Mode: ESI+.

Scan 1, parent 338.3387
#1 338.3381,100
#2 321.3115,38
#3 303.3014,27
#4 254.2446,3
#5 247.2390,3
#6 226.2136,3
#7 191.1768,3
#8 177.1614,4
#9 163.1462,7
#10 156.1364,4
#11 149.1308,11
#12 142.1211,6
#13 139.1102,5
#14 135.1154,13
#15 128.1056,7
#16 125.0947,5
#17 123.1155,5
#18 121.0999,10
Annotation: Tentative: FA 22:1 amide (C22H43NO, [M+H]+). The chain is known only by its carbons and double bonds. Elutes at 713 s.
Fragment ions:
338.3381: C22H44NO+ (precursor)
321.3115: C22H41O+
303.3014: C22H39+
254.2446: C16H32NO+
226.2136: C14H28NO+
177.1614: C13H21+
163.1462: C12H19+
156.1364: C9H18NO+
149.1308: C11H17+
142.1211: C8H16NO+
139.1102: C9H15O+
135.1154: C10H15+
128.1056: C7H14NO+
123.1155: C9H15+
121.0999: C9H13+

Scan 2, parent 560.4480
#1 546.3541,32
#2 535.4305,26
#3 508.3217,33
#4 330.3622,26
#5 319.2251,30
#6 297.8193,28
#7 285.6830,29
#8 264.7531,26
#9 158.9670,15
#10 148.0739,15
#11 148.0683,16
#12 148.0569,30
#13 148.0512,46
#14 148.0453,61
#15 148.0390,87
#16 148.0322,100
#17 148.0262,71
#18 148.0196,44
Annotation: No annotation. Elutes at 714 s.

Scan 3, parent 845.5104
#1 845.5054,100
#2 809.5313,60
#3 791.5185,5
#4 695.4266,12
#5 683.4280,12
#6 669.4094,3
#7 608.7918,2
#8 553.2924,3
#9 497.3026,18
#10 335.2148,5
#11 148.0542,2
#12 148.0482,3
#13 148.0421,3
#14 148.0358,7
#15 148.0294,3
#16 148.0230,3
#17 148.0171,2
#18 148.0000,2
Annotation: No confident match or formula. Elutes at 723 s.

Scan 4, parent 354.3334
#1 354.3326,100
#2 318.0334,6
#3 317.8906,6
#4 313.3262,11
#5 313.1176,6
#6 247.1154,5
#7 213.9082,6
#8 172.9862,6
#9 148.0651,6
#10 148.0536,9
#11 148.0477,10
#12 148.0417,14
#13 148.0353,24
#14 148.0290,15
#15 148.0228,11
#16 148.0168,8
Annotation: No annotation. Elutes at 725 s.

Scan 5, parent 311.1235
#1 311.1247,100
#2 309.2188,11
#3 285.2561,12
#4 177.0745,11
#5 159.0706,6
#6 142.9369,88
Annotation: Unknown. Elutes at 736 s.

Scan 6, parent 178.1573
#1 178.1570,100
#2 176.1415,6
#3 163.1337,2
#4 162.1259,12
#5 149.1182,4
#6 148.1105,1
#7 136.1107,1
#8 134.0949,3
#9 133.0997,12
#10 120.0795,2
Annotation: Likely formula C12H19N ([M+H]+, ion C12H20N+). Estimated probability 0.97. Elutes at 730 s.
Fragment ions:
178.1570: C12H20N+ (precursor)
163.1337: C11H17N+•
162.1259: C11H16N+
149.1182: C10H15N+•
148.1105: C10H14N+
136.1107: C9H14N+
134.0949: C9H12N+
133.0997: C10H13+
120.0795: C8H10N+
Chance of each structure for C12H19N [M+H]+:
2,6-Diisopropylaniline, CC(C)c1cccc(C(C)C)c1N (0.30)
something else (0.70)

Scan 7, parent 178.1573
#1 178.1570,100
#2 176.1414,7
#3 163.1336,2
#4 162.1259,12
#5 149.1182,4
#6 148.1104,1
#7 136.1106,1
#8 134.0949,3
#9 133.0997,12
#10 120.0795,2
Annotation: Likely formula C12H19N ([M+H]+, ion C12H20N+). Likely class: Benzene and substituted derivatives. Estimated probability 0.97. Elutes at 736 s.
Fragment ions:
178.1570: C12H20N+ (precursor)
163.1336: C11H17N+•
162.1259: C11H16N+
149.1182: C10H15N+•
148.1104: C10H14N+
136.1106: C9H14N+
134.0949: C9H12N+
133.0997: C10H13+
120.0795: C8H10N+
Chance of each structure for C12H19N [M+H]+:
2,6-Diisopropylaniline, CC(C)c1cccc(C(C)C)c1N (0.30)
something else (0.70)

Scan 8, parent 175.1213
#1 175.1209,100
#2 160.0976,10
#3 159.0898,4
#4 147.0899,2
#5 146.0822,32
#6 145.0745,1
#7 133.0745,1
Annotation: Likely formula C11H14N2 ([M+H]+, ion C11H15N2+). Estimated probability 0.91. Elutes at 732 s.
Fragment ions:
175.1209: C11H15N2+ (precursor)
160.0976: C10H12N2+•
159.0898: C10H11N2+
147.0899: C9H11N2+
146.0822: C9H10N2+•
Chance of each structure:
6-methyl-2-propyl-1H-benzimidazole, CCCc1nc2ccc(C)cc2[nH]1 as [M+H]+ (0.19)
1-ethyl-2,3-dimethylbenzimidazol-3-ium, CCn1c(C)[n+](C)c2ccccc21 as [M]+ (0.03)
something else (0.78)

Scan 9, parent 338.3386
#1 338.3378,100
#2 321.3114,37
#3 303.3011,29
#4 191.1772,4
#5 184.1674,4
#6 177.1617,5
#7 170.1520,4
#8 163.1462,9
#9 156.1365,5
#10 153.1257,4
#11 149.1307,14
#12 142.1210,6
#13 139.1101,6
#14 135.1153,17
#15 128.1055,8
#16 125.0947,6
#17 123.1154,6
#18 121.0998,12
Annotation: [M+H]+ of FA 22:1 amide, C22H43NO; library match, given at the level the spectrum supports. The chain is known only by its carbons and double bonds. Elutes at 724 s.
Fragment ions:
338.3378: C22H44NO+ (precursor)
321.3114: C22H41O+
303.3011: C22H39+
184.1674: C11H22NO+
177.1617: C13H21+
170.1520: C10H20NO+
163.1462: C12H19+
156.1365: C9H18NO+
153.1257: C10H17O+
149.1307: C11H17+
142.1210: C8H16NO+
139.1101: C9H15O+
135.1153: C10H15+
128.1055: C7H14NO+
123.1154: C9H15+
121.0998: C9H13+

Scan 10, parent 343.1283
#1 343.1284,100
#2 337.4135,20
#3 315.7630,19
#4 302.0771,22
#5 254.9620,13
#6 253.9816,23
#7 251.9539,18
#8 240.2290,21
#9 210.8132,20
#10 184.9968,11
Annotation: No confident match or formula. Elutes at 734 s.

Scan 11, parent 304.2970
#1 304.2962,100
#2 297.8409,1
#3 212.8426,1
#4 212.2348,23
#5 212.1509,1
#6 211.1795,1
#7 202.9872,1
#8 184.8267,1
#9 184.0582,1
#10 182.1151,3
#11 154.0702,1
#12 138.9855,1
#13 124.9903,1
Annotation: The ion is C21H38N+. Estimated probability 0.91. Elutes at 725 s.
Fragment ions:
304.2962: C21H38N+ (precursor)
212.2348: C14H30N+

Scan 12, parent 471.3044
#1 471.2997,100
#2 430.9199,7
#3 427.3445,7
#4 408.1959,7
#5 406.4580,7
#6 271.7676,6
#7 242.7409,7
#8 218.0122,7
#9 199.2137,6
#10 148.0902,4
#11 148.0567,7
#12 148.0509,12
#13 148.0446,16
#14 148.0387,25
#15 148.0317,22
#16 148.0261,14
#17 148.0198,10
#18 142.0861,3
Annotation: Unassigned. Elutes at 737 s.

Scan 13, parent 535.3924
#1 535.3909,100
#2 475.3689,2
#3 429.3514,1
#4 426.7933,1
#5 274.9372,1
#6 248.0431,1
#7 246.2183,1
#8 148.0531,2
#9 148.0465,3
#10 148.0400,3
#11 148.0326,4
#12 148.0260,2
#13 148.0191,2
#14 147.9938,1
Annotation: Unknown. Elutes at 729 s.

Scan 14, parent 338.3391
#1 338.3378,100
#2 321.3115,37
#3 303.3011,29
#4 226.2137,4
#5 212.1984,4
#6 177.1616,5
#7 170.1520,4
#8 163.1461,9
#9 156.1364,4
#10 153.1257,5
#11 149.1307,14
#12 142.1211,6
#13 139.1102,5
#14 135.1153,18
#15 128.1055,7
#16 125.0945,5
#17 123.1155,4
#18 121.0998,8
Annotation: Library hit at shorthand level: FA 22:1 amide | C22H43NO | [M+H]+. Double-bond position and branching are not determined. Elutes at 731 s.
Fragment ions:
338.3378: C22H44NO+ (precursor)
321.3115: C22H41O+
303.3011: C22H39+
226.2137: C14H28NO+
212.1984: C13H26NO+
177.1616: C13H21+
170.1520: C10H20NO+
163.1461: C12H19+
156.1364: C9H18NO+
153.1257: C10H17O+
149.1307: C11H17+
142.1211: C8H16NO+
139.1102: C9H15O+
135.1153: C10H15+
128.1055: C7H14NO+
123.1155: C9H15+
121.0998: C9H13+

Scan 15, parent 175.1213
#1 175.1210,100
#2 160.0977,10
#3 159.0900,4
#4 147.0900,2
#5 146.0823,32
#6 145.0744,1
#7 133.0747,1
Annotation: Likely formula C11H14N2 ([M+H]+, ion C11H15N2+). Estimated probability 0.91. Elutes at 713 s.
Fragment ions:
175.1210: C11H15N2+ (precursor)
160.0977: C10H12N2+•
159.0900: C10H11N2+
147.0900: C9H11N2+
146.0823: C9H10N2+•
Chance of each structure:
6-methyl-2-propyl-1H-benzimidazole, CCCc1nc2ccc(C)cc2[nH]1 as [M+H]+ (0.19)
1-ethyl-2,3-dimethylbenzimidazol-3-ium, CCn1c(C)[n+](C)c2ccccc21 as [M]+ (0.03)
something else (0.78)

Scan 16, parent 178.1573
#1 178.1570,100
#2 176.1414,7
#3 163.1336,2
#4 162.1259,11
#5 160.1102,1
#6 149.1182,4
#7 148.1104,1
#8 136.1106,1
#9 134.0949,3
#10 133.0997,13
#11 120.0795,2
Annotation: Likely formula C12H19N ([M+H]+, ion C12H20N+). Estimated probability 0.97. Elutes at 723 s.
Fragment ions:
178.1570: C12H20N+ (precursor)
163.1336: C11H17N+•
162.1259: C11H16N+
149.1182: C10H15N+•
148.1104: C10H14N+
136.1106: C9H14N+
134.0949: C9H12N+
133.0997: C10H13+
120.0795: C8H10N+
Chance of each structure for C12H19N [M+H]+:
2,6-Diisopropylaniline, CC(C)c1cccc(C(C)C)c1N (0.30)
something else (0.70)

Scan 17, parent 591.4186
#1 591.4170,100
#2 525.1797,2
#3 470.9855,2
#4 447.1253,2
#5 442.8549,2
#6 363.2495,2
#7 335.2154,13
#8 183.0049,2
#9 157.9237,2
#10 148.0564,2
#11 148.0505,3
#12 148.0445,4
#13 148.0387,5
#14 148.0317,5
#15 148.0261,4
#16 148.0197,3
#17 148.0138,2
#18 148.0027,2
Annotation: Unknown. Elutes at 720 s.

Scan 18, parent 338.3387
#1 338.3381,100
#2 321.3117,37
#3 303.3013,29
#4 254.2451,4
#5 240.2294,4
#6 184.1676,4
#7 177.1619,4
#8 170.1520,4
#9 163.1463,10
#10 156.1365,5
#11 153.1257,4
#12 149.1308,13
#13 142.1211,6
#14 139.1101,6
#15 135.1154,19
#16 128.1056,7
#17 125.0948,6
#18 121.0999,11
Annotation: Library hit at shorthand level: FA 22:1 amide | C22H43NO | [M+H]+. Elutes at 719 s.
Fragment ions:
338.3381: C22H44NO+ (precursor)
321.3117: C22H41O+
303.3013: C22H39+
254.2451: C16H32NO+
240.2294: C15H30NO+
184.1676: C11H22NO+
177.1619: C13H21+
170.1520: C10H20NO+
163.1463: C12H19+
156.1365: C9H18NO+
153.1257: C10H17O+
149.1308: C11H17+
142.1211: C8H16NO+
139.1101: C9H15O+
135.1154: C10H15+
128.1056: C7H14NO+
121.0999: C9H13+

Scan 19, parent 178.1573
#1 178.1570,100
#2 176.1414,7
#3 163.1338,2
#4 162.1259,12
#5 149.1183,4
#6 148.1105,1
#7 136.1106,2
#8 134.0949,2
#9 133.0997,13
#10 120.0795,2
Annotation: Likely formula C12H19N ([M+H]+, ion C12H20N+). Estimated probability 0.97. Elutes at 717 s.
Fragment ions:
178.1570: C12H20N+ (precursor)
163.1338: C11H17N+•
162.1259: C11H16N+
149.1183: C10H15N+•
148.1105: C10H14N+
136.1106: C9H14N+
134.0949: C9H12N+
133.0997: C10H13+
120.0795: C8H10N+
Chance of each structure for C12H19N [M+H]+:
2,6-Diisopropylaniline, CC(C)c1cccc(C(C)C)c1N (0.30)
something else (0.70)

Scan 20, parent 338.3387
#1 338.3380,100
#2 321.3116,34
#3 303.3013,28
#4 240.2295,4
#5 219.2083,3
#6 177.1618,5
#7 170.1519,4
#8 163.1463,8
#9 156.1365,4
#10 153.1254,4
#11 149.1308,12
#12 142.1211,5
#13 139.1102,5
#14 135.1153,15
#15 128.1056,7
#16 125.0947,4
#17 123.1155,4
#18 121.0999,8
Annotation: Lipid FA 22:1 amide (C22H43NO, [M+H]+), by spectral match. Elutes at 737 s.
Fragment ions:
338.3380: C22H44NO+ (precursor)
321.3116: C22H41O+
303.3013: C22H39+
240.2295: C15H30NO+
177.1618: C13H21+
170.1519: C10H20NO+
163.1463: C12H19+
156.1365: C9H18NO+
153.1254: C10H17O+
149.1308: C11H17+
142.1211: C8H16NO+
139.1102: C9H15O+
135.1153: C10H15+
128.1056: C7H14NO+
123.1155: C9H15+
121.0999: C9H13+

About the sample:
Listed for the study as a whole: Synechococcus, environmental samples
Instrument: Orbitrap Fusion
Study design: Interlaboratory comparison of LC-MS analysis of marine dissolved organic matter and algal extracts. Samples include an algal extract, a marine DOM sample and dilutions of the algal extract in the marine DOM matrix, measured in positive mode.
Preparation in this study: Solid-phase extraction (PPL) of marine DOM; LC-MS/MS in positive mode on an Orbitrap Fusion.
Sample metadata: material: algal extract diluted in marine DOM; method: positive mode MS2, Orbitrap Fusion
Data set: DOM Interlab-LCMS 2021 - lab20
MassIVE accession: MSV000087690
